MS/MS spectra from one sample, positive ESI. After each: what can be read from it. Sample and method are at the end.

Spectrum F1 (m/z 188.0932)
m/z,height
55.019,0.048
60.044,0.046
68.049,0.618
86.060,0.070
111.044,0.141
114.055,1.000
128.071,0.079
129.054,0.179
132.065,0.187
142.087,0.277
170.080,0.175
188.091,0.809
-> Composition C8H14NO4+; not identified further. tR 8.7 min.
Fragment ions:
- 55.019 = C3H3O+
- 60.044 = C2H6NO+
- 68.049 = C4H6N+
- 86.060 = C4H8NO+
- 111.044 = C6H7O2+ loss of C2H7NO2
- 114.055 = C5H8NO2+ loss of C3H6O2
- 128.071 = C6H10NO2+ loss of C2H4O2
- 129.054 = C6H9O3+ loss of C2H5NO
- 132.065 = C5H10NO3+ loss of C3H4O
- 142.087 = C7H12NO2+ loss of CH2O2
- 170.080 = C8H12NO3+ loss of H2O
- 188.091 = precursor

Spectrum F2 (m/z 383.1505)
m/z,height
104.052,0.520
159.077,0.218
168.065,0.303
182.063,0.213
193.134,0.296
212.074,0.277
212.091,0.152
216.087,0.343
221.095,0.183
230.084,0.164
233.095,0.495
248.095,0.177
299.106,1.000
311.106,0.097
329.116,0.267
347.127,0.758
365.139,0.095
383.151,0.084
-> C14H27N2O8S+; most likely C14H26N2O8S as [M+H]+. No structure assigned. Likely class: Carboxylic acids and derivatives. tR 9.1 min.
Chance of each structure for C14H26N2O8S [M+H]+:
- CSCCC(NCC(=O)C(O)C(O)C(O)CO)C(=O)NC(C)C(=O)O (in silico), p=0.09
- CSCCC(NC(=O)C(C)NCC(=O)C(O)C(O)C(O)CO)C(=O)O (in silico), p=0.03
- none of these, p=0.88
Fragment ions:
- 104.052 = C4H10NS+
- 159.077 = C6H11N2O3+
- 168.065 = C8H10NO3+
- 182.063 = C9H12NOS+
- 193.134 = C11H17N2O+
- 216.087 = C9H14NO5+
- 221.095 = C8H17N2O3S+
- 230.084 = C10H16NO3S+
- 233.095 = C9H17N2O3S+
- 248.095 = C10H18NO4S+
- 299.106 = C13H19N2O4S+ loss of CH8O4
- 311.106 = C14H19N2O4S+ loss of H8O4
- 329.116 = C14H21N2O5S+ loss of 3 H2O
- 347.127 = C14H23N2O6S+ loss of 2 H2O
- 383.151 = precursor

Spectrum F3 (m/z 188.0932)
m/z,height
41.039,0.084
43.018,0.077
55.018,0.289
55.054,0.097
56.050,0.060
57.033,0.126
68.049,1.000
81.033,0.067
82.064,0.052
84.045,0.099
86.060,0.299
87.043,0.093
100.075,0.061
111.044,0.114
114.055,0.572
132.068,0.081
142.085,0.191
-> C8H14NO4+; most likely C8H13NO4 as [M+H]+. No structure assigned. Likely class: Carboxylic acids and derivatives. tR 8.7 min.
Chance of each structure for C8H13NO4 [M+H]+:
- CCC(=O)OC1CNC(C(=O)O)C1 (in silico), p=0.18
- 3-(oxiran-2-ylmethoxy)pyrrolidine-2-carboxylic acid, O=C(O)C1NCCC1OCC1CO1, p=0.05
- none of these, p=0.77
Fragment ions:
- 41.039 = C3H5+
- 43.018 = C2H3O+
- 55.018 = C3H3O+
- 55.054 = C4H7+
- 56.050 = C3H6N+
- 57.033 = C3H5O+
- 68.049 = C4H6N+
- 81.033 = C5H5O+
- 82.064 = C5H8N+
- 86.060 = C4H8NO+
- 87.043 = C4H7O2+
- 100.075 = C5H10NO+ loss of C3H4O3
- 111.044 = C6H7O2+ loss of C2H7NO2
- 114.055 = C5H8NO2+ loss of C3H6O2

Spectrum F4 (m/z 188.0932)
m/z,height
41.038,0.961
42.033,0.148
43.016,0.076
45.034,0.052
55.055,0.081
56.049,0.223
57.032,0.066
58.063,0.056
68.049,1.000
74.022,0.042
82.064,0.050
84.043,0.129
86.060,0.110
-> Composition C8H14NO4+; not identified further. tR 9.2 min.
Fragment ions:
- 41.038 = C3H5+
- 42.033 = C2H4N+
- 45.034 = C2H5O+
- 55.055 = C4H7+
- 56.049 = C3H6N+
- 68.049 = C4H6N+
- 86.060 = C4H8NO+

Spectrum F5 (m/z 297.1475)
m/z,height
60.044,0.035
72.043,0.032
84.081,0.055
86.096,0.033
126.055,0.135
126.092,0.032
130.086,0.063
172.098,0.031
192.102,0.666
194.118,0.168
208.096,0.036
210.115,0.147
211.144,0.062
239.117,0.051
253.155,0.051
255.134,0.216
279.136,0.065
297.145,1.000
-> C14H21N2O5+; most likely C14H20N2O5 as [M+H]+. No structure assigned. Likely class: Carboxylic acids and derivatives. tR 8.6 min.
Chance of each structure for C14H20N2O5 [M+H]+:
- CC(=O)NC(CCCCn1cc(O)c(=O)cc1C)C(=O)O (in silico), p=0.07
- CC(=O)NC(CCCCn1ccc(=O)c(O)c1C)C(=O)O (in silico), p=0.05
- CC(=O)NC(CCCCNCC(=O)c1ccco1)C(=O)O (in silico), p=0.04
- none of these, p=0.84
Fragment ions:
- 60.044 = C2H6NO+
- 84.081 = C5H10N+
- 86.096 = C5H12N+
- 126.055 = C6H8NO2+
- 126.092 = C7H12NO+
- 130.086 = C6H12NO2+
- 192.102 = C11H14NO2+
- 194.118 = C11H16NO2+
- 208.096 = C11H14NO3+ loss of C3H7NO2
- 211.144 = C11H19N2O2+ loss of C3H2O3
- 253.155 = C13H21N2O3+ loss of CO2
- 255.134 = C12H19N2O4+ loss of C2H2O
- 297.145 = precursor

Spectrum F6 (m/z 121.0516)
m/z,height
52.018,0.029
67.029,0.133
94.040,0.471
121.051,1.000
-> Putatively Purine (C5H4N4, [M+H]+): c1ncc2nc[nH]c2n1. Belongs to Organoheterocyclic compounds > Imidazopyrimidines. tR 8.9 min.
Fragment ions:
- 52.018 = C3H2N+ loss of C2H3N3
- 67.029 = C3H3N2+ loss of C2H2N2
- 94.040 = C4H4N3+ loss of HCN
- 121.051 = precursor

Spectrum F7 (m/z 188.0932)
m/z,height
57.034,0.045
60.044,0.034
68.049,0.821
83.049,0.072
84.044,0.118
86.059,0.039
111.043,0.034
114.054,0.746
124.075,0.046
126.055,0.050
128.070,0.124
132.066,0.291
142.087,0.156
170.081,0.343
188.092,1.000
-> Composition C8H14NO4+; not identified further. tR 9.2 min.
Fragment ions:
- 57.034 = C3H5O+
- 60.044 = C2H6NO+
- 68.049 = C4H6N+
- 83.049 = C5H7O+
- 84.044 = C4H6NO+
- 86.059 = C4H8NO+
- 114.054 = C5H8NO2+ loss of C3H6O2
- 124.075 = C7H10NO+ loss of CH2O2 + H2O
- 126.055 = C6H8NO2+ loss of C2H6O2
- 128.070 = C6H10NO2+ loss of C2H4O2
- 132.066 = C5H10NO3+ loss of C3H4O
- 142.087 = C7H12NO2+ loss of CH2O2
- 170.081 = C8H12NO3+ loss of H2O
- 188.092 = precursor

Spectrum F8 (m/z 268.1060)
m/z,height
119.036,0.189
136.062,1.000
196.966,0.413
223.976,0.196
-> C10H13N5O4, seen as [M+H]+; assigned to Adenosine, Nc1ncnc2c1ncn2C1OC(CO)C(O)C1O. Likely class: Purine nucleosides. tR 9.1 min.
Chance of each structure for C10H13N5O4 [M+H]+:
- Adenosine, Nc1ncnc2c1ncn2C1OC(CO)C(O)C1O, p=0.92
- none of these, p=0.08
Fragment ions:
- 119.036 = C5H3N4+
- 136.062 = C5H6N5+ protonated adenine

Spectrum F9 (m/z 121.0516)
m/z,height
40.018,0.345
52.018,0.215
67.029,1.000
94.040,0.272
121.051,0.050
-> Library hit: Purine; C5H4N4; [M+H]+; c1ncc2nc[nH]c2n1. (Organoheterocyclic compounds > Imidazopyrimidines). tR 8.9 min.
Fragment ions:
- 40.018 = C2H2N+ loss of C3H3N3
- 52.018 = C3H2N+ loss of C2H3N3
- 67.029 = C3H3N2+ loss of C2H2N2
- 94.040 = C4H4N3+ loss of HCN
- 121.051 = precursor

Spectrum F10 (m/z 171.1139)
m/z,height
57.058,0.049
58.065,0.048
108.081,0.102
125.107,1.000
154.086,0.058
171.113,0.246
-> C8H15N2O2+; most likely C8H14N2O2 as [M+H]+. No structure assigned. Likely class: Carboxylic acids and derivatives. tR 9.0 min.
Fragment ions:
- 58.065 = C3H8N+
- 108.081 = C7H10N+ loss of CH5NO2
- 125.107 = C7H13N2+ loss of CH2O2
- 154.086 = C8H12NO2+ loss of NH3
- 171.113 = precursor

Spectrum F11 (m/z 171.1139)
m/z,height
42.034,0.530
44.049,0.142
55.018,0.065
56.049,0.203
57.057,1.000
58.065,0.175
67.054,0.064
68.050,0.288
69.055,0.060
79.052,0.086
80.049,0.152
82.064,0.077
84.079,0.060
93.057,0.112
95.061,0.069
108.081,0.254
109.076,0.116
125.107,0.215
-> Composition C8H15N2O2+; not identified further. tR 9.0 min.
Fragment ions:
- 42.034 = C2H4N+
- 44.049 = C2H6N+
- 55.018 = C3H3O+
- 56.049 = C3H6N+
- 58.065 = C3H8N+
- 67.054 = C5H7+
- 68.050 = C4H6N+
- 80.049 = C5H6N+ loss of C3H9NO2
- 82.064 = C5H8N+ loss of C3H7NO2
- 93.057 = C6H7N+•
- 95.061 = C5H7N2+ loss of C3H8O2
- 108.081 = C7H10N+ loss of CH5NO2
- 109.076 = C6H9N2+ loss of C2H6O2
- 125.107 = C7H13N2+ loss of CH2O2

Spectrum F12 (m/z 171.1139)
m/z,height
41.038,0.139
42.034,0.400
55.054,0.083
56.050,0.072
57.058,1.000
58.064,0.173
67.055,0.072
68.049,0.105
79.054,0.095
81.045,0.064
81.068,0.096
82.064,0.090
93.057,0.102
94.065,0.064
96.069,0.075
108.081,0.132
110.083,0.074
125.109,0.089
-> C8H15N2O2+; most likely C8H14N2O2 as [M+H]+. No structure assigned. tR 9.0 min.
Fragment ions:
- 41.038 = C3H5+
- 42.034 = C2H4N+
- 55.054 = C4H7+
- 56.050 = C3H6N+
- 58.064 = C3H8N+
- 67.055 = C5H7+
- 68.049 = C4H6N+
- 79.054 = C6H7+ loss of C2H8N2O2
- 81.045 = C4H5N2+ loss of C4H10O2
- 93.057 = C6H7N+•
- 94.065 = C6H8N+ loss of C2H7NO2
- 108.081 = C7H10N+ loss of CH5NO2

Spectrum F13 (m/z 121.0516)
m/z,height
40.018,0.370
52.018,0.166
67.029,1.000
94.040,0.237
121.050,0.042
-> Neutral formula C5H4N4 ([M+H]+); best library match Purine, SMILES [nH]1cnc2cncnc12. Class: Organoheterocyclic compounds / Imidazopyrimidines. tR 8.8 min.
Fragment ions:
- 40.018 = C2H2N+ loss of C3H3N3
- 52.018 = C3H2N+ loss of C2H3N3
- 67.029 = C3H3N2+ loss of C2H2N2
- 94.040 = C4H4N3+ loss of HCN
- 121.050 = precursor

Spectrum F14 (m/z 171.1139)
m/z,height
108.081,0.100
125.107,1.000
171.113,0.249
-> C8H15N2O2+; most likely C8H14N2O2 as [M+H]+. No structure assigned. Likely class: Carboxylic acids and derivatives. tR 9.0 min.
Fragment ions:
- 108.081 = C7H10N+ loss of CH5NO2
- 125.107 = C7H13N2+ loss of CH2O2
- 171.113 = precursor

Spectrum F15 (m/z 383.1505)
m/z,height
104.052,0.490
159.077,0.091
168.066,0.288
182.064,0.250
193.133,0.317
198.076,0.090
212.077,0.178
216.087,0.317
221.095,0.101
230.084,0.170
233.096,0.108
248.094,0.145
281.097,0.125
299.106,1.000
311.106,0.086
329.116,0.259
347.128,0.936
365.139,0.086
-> C14H27N2O8S+; most likely C14H26N2O8S as [M+H]+. No structure assigned. Likely class: Carboxylic acids and derivatives. tR 8.5 min.
Chance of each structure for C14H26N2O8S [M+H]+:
- CSCCC(NCC(=O)C(O)C(O)C(O)CO)C(=O)NC(C)C(=O)O (in silico), p=0.09
- CSCCC(NC(=O)C(C)NCC(=O)C(O)C(O)C(O)CO)C(=O)O (in silico), p=0.03
- none of these, p=0.88
Fragment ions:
- 104.052 = C4H10NS+
- 159.077 = C6H11N2O3+
- 168.066 = C8H10NO3+
- 182.064 = C9H12NOS+
- 193.133 = C11H17N2O+
- 198.076 = C9H12NO4+
- 212.077 = C6H14NO7+
- 216.087 = C9H14NO5+
- 221.095 = C8H17N2O3S+
- 230.084 = C10H16NO3S+
- 233.096 = C9H17N2O3S+
- 248.094 = C10H18NO4S+
- 281.097 = C9H17N2O8+
- 299.106 = C13H19N2O4S+ loss of CH8O4
- 311.106 = C14H19N2O4S+ loss of H8O4
- 329.116 = C14H21N2O5S+ loss of 3 H2O
- 347.128 = C14H23N2O6S+ loss of 2 H2O

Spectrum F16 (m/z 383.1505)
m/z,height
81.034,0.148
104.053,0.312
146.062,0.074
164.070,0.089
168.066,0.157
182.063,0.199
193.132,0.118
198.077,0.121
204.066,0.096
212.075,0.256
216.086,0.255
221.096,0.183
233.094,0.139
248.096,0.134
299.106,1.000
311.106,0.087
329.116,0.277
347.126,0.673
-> C14H27N2O8S+; most likely C14H26N2O8S as [M+H]+. No structure assigned. Likely class: Carboxylic acids and derivatives. tR 8.6 min.
Chance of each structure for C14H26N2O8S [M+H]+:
- CSCCC(NCC(=O)C(O)C(O)C(O)CO)C(=O)NC(C)C(=O)O (in silico), p=0.09
- CSCCC(NC(=O)C(C)NCC(=O)C(O)C(O)C(O)CO)C(=O)O (in silico), p=0.03
- none of these, p=0.88
Fragment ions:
- 81.034 = C5H5O+
- 104.053 = C4H10NS+
- 164.070 = C9H10NO2+
- 168.066 = C8H10NO3+
- 182.063 = C9H12NOS+
- 198.077 = C9H12NO4+
- 204.066 = C11H10NO3+
- 216.086 = C9H14NO5+
- 221.096 = C8H17N2O3S+
- 248.096 = C10H18NO4S+
- 299.106 = C13H19N2O4S+ loss of CH8O4
- 311.106 = C14H19N2O4S+ loss of H8O4
- 329.116 = C14H21N2O5S+ loss of 3 H2O
- 347.126 = C14H23N2O6S+ loss of 2 H2O

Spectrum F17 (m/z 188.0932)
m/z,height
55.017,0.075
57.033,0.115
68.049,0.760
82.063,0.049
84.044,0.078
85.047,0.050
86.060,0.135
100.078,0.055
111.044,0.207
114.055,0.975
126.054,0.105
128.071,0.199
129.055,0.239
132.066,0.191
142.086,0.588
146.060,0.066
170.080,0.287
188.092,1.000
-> Composition C8H14NO4+; not identified further. tR 8.7 min.
Fragment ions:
- 55.017 = C3H3O+
- 57.033 = C3H5O+
- 68.049 = C4H6N+
- 84.044 = C4H6NO+
- 86.060 = C4H8NO+
- 111.044 = C6H7O2+ loss of C2H7NO2
- 114.055 = C5H8NO2+ loss of C3H6O2
- 126.054 = C6H8NO2+ loss of C2H6O2
- 128.071 = C6H10NO2+ loss of C2H4O2
- 129.055 = C6H9O3+ loss of C2H5NO
- 132.066 = C5H10NO3+ loss of C3H4O
- 142.086 = C7H12NO2+ loss of CH2O2
- 170.080 = C8H12NO3+ loss of H2O
- 188.092 = precursor

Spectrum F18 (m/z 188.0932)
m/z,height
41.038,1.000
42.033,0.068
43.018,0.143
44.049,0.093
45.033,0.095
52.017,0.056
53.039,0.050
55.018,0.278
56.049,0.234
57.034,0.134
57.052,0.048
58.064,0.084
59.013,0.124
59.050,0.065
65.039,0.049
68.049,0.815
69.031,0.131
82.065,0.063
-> Composition C8H14NO4+; not identified further. tR 8.7 min.
Fragment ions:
- 41.038 = C3H5+
- 42.033 = C2H4N+
- 43.018 = C2H3O+
- 44.049 = C2H6N+
- 45.033 = C2H5O+
- 53.039 = C4H5+
- 55.018 = C3H3O+
- 56.049 = C3H6N+
- 57.034 = C3H5O+
- 59.013 = C2H3O2+
- 59.050 = C3H7O+
- 65.039 = C5H5+
- 68.049 = C4H6N+
- 82.065 = C5H8N+

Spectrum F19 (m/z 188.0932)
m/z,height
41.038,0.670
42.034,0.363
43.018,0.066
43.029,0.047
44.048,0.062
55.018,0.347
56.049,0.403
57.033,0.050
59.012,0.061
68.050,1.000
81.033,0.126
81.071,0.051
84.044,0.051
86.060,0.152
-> Composition C8H14NO4+; not identified further. tR 8.7 min.
Fragment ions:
- 41.038 = C3H5+
- 42.034 = C2H4N+
- 43.018 = C2H3O+
- 55.018 = C3H3O+
- 56.049 = C3H6N+
- 57.033 = C3H5O+
- 68.050 = C4H6N+
- 81.033 = C5H5O+
- 81.071 = C6H9+
- 84.044 = C4H6NO+
- 86.060 = C4H8NO+

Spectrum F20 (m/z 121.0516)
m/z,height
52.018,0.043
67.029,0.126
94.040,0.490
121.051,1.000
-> Level 2: Purine | C5H4N4 | [M+H]+ | c1ncc2nc[nH]c2n1. (Imidazopyrimidines). tR 8.8 min.
Fragment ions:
- 52.018 = C3H2N+ loss of C2H3N3
- 67.029 = C3H3N2+ loss of C2H2N2
- 94.040 = C4H4N3+ loss of HCN
- 121.051 = precursor

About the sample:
Organism: Mus musculus
MS platform: Agilent 6545 series quadrupole
Material: feces
Strain: C57BL/6
Time: day 14
Mouse group: B
Study: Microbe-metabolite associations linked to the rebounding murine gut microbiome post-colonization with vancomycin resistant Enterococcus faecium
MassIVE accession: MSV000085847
